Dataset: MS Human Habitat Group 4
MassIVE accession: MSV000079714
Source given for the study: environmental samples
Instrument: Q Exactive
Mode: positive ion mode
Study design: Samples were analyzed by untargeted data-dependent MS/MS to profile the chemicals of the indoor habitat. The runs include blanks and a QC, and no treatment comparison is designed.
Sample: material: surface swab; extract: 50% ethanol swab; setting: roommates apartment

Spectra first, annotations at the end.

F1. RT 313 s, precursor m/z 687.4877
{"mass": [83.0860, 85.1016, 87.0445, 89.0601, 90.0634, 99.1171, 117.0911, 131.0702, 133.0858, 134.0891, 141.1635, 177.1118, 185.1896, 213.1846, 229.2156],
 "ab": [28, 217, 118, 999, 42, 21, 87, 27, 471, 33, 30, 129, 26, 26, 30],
 "assignment": ["", "C6H13+", "C4H7O2+", "C4H9O2+", "", "", "C6H13O2+", "", "", "", "", "C8H17O4+", "", "", ""]}
F2. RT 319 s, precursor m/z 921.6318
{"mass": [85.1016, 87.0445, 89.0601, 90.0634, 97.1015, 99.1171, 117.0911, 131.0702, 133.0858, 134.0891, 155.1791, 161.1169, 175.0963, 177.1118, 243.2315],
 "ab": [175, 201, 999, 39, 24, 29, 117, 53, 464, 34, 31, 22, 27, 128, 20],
 "assignment": ["C6H13+", "C4H7O2+", "C4H9O2+", "", "", "", "C6H13O2+", "C6H11O3+", "", "", "", "", "", "C8H17O4+", ""]}
F3. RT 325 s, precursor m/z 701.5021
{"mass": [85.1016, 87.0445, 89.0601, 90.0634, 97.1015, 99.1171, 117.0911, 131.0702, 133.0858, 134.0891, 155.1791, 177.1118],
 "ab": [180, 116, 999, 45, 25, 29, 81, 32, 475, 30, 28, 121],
 "assignment": ["C6H13+", "C4H7O2+", "C4H9O2+", "", "", "", "C6H13O2+", "", "", "", "", "C8H17O4+"]}
F4. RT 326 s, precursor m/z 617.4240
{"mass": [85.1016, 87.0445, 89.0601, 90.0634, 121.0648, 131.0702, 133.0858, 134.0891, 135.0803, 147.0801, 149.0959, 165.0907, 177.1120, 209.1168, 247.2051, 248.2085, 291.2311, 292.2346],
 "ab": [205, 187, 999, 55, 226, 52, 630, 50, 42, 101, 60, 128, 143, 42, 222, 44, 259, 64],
 "assignment": ["C6H13+", "C4H7O2+", "C4H9O2+", "", "C8H9O+", "C6H11O3+", "", "", "C9H11O+", "C10H11O+", "C10H13O+", "C10H13O2+", "C8H17O4+", "C12H17O3+", "C17H27O+", "", "C19H31O2+", ""]}
F5. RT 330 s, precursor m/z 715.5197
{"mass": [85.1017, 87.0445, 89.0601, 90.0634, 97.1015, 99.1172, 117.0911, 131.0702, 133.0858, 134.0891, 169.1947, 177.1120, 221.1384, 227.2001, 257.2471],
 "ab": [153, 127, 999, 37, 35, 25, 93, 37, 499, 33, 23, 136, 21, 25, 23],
 "assignment": ["C6H13+", "C4H7O2+", "C4H9O2+", "", "", "", "C6H13O2+", "", "", "", "", "C8H17O4+", "", "", ""]}
F6. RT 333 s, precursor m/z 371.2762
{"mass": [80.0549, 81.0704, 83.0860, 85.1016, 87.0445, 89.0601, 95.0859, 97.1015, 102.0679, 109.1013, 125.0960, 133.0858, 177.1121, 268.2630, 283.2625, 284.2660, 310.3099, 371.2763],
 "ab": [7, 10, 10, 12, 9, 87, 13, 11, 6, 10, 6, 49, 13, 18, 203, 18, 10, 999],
 "assignment": ["", "C6H9+", "C6H11+", "C6H13+", "C4H7O2+", "", "C7H11+", "C7H13+", "", "C8H13+", "", "", "", "", "C18H35O2+", "", "", "C19H40NaO5+ (precursor)"]}
F7. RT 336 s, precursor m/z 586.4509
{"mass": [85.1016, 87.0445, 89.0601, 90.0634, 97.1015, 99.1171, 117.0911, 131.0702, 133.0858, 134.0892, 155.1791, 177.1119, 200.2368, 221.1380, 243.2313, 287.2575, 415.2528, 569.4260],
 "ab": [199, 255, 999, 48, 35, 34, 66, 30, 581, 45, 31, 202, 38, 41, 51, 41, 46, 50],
 "assignment": ["C6H13+", "C4H7O2+", "C4H9O2+", "", "C7H13+", "C7H15+", "C6H13O2+", "C6H11O3+", "", "", "C11H23+", "C8H17O4+", "", "C10H21O5+", "C15H31O2+", "C17H35O3+", "C18H39O10+", "C29H61O10+"]}
F8. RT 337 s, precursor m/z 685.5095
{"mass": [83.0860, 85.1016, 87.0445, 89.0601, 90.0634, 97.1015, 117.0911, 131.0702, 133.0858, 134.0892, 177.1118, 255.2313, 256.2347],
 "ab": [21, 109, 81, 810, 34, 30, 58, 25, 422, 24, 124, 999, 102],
 "assignment": ["", "C6H13+", "C4H7O2+", "C4H9O2+", "", "", "C6H13O2+", "", "", "", "C8H17O4+", "C16H31O2+", ""]}
F9. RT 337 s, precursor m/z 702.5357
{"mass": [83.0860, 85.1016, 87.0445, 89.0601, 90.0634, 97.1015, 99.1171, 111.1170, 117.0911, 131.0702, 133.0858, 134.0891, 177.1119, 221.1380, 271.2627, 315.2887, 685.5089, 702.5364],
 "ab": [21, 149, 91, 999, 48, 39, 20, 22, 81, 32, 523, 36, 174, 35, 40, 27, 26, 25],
 "assignment": ["", "C6H13+", "C4H7O2+", "C4H9O2+", "", "", "", "", "C6H13O2+", "", "", "", "C8H17O4+", "", "C17H35O2+", "", "", "C35H76NO12+ (precursor)"]}
F10. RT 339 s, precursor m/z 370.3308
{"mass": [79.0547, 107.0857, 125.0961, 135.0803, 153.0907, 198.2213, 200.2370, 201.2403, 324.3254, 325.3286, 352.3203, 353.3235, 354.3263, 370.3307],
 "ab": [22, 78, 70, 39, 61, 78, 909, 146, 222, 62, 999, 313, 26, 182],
 "assignment": ["", "C8H11+", "C8H13O+", "", "C9H13O2+", "C13H28N+", "C13H30N+", "", "C21H42NO+", "", "C22H42NO2+", "", "", "C22H44NO3+ (precursor)"]}
F11. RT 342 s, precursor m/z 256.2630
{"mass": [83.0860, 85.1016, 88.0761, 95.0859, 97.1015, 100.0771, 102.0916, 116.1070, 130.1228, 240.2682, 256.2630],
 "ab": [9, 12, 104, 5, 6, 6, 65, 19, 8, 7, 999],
 "assignment": ["C6H11+", "C6H13+", "C4H10NO+", "C7H11+", "C7H13+", "", "C5H12NO+", "C6H14NO+", "C7H16NO+", "", "C16H34NO+ (precursor)"]}
F12. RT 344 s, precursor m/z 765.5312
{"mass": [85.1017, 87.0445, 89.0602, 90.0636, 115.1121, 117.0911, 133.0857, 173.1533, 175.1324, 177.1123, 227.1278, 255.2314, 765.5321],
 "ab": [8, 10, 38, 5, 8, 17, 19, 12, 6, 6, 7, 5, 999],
 "assignment": ["C6H13+", "C4H7O2+", "C4H9O2+", "", "C7H15O+", "C6H13O2+", "", "C10H21O2+", "C9H19O3+", "C8H17O4+", "C12H19O4+", "C16H31O2+", "C38H78NaO13+ (precursor)"]}
F13. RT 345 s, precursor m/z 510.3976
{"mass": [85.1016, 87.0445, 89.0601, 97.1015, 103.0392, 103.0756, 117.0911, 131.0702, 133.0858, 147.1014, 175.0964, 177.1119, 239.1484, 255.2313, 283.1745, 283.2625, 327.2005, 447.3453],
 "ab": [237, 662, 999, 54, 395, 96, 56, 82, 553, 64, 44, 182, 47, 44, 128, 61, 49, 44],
 "assignment": ["C6H13+", "C4H7O2+", "C4H9O2+", "C7H13+", "C4H7O3+", "C5H11O2+", "C6H13O2+", "C6H11O3+", "", "C7H15O3+", "C8H15O4+", "C8H17O4+", "C10H23O6+", "C16H31O2+", "C12H27O7+", "", "C14H31O8+", ""]}
F14. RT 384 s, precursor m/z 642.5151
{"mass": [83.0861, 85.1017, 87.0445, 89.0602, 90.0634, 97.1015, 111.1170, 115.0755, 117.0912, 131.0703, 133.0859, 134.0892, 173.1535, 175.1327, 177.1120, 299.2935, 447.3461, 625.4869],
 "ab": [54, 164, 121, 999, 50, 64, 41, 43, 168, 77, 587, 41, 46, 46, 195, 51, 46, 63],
 "assignment": ["C6H11+", "C6H13+", "C4H7O2+", "C4H9O2+", "", "C7H13+", "C8H15+", "C6H11O2+", "C6H13O2+", "C6H11O3+", "", "", "C10H21O2+", "C9H19O3+", "C8H17O4+", "C19H39O2+", "", "C33H69O10+"]}

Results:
F1 (687.4877): Composition C34H71O13+; not identified further. Class: Organooxygen compounds.
F2 (921.6318): Composition C45H93O18+; not identified further. Class: Organooxygen compounds.
F3 (701.5021): Composition C35H73O13+; not identified further. Class: Organooxygen compounds.
F4 (617.4240): Nonoxynol-9, CCCCCCCCCc1ccc(OCCOCCOCCOCCOCCOCCOCCOCCOCCO)cc1 or a close isomer (C33H60O10, [M+H]+). Class: Phenol ethers.
Ranked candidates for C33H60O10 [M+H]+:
Nonoxynol-9, CCCCCCCCCc1ccc(OCCOCCOCCOCCOCCOCCOCCOCCOCCO)cc1: 38%
CCC(C)CC(C)(CC)c1ccc(OCCOCCOCCOCCOCCOCCOCCOCCOCCO)cc1: 13%
CCC(C)CCC(CC)c1ccc(OCCOCCOCCOCCOCCOCCOCCOCCOCCO)cc1: 9%
CCCCCCC(C)(C)c1ccc(OCCOCCOCCOCCOCCOCCOCCOCCOCCO)cc1: 6%
none of these: 34%
F5 (715.5197): Composition C36H75O13+; not identified further. Class: Organooxygen compounds.
F6 (371.2762): Ion C19H40NaO5+, likely [M+Na]+ of C19H40O5; structure open. Class: Organooxygen compounds. This ion alone may not settle the call.
F7 (586.4509): Level 3: related to the [M+NH4]+ ion of Polidocanol, CCCCCCCCCCCCOCCOCCOCCOCCOCCOCCOCCOCCOCCO, with -CH2 (-14.0157 Da). That gives C29H60O10 ([M+NH4]+). Likely change: one CH2 fewer (demethylated form or lower homolog). The link is tentative.
F8 (685.5095): Composition C35H73O12+; not identified further. This ion alone may not settle the call.
F9 (702.5357): Ion C35H76NO12+, likely [M+NH4]+ of C35H72O12; structure open. Class: Organooxygen compounds.
Ranked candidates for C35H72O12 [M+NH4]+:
CCCCCCCCCCCCCOCCOCCOCCOCCOCCOCCOCCOCCOCCOCCOCCO: 30%
CC(C)CCCCCCCCCCOCCOCCOCCOCCOCCOCCOCCOCCOCCOCCOCCO: 8%
none of these: 62%
F10 (370.3308): Ion C22H44NO3+, likely [M+H]+ of C22H43NO3; structure open. Class: Fatty Acyls.
F11 (256.2630): C16H33NO, [M+H]+: Palmitamide or an isomer (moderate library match). CCCCCCCCCCCCCCCC(N)=O Branching and double-bond position are not determined by this spectrum. (Lipids and lipid-like molecules > Fatty Acyls)
F12 (765.5312): Ion C38H78NaO13+, likely [M+Na]+ of C38H78O13; structure open. Class: Organooxygen compounds. This ion alone may not settle the call.
F13 (510.3976): Ion C26H56NO8+, likely [M+NH4]+ of C26H52O8; structure open.
Ranked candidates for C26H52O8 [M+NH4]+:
CCCCCCCCCCCCCCOCCOCCOCCOCCOCCOCC(=O)O: 13%
none of these: 87%
F14 (642.5151): Composition C33H72NO10+; not identified further. Class: Organooxygen compounds.
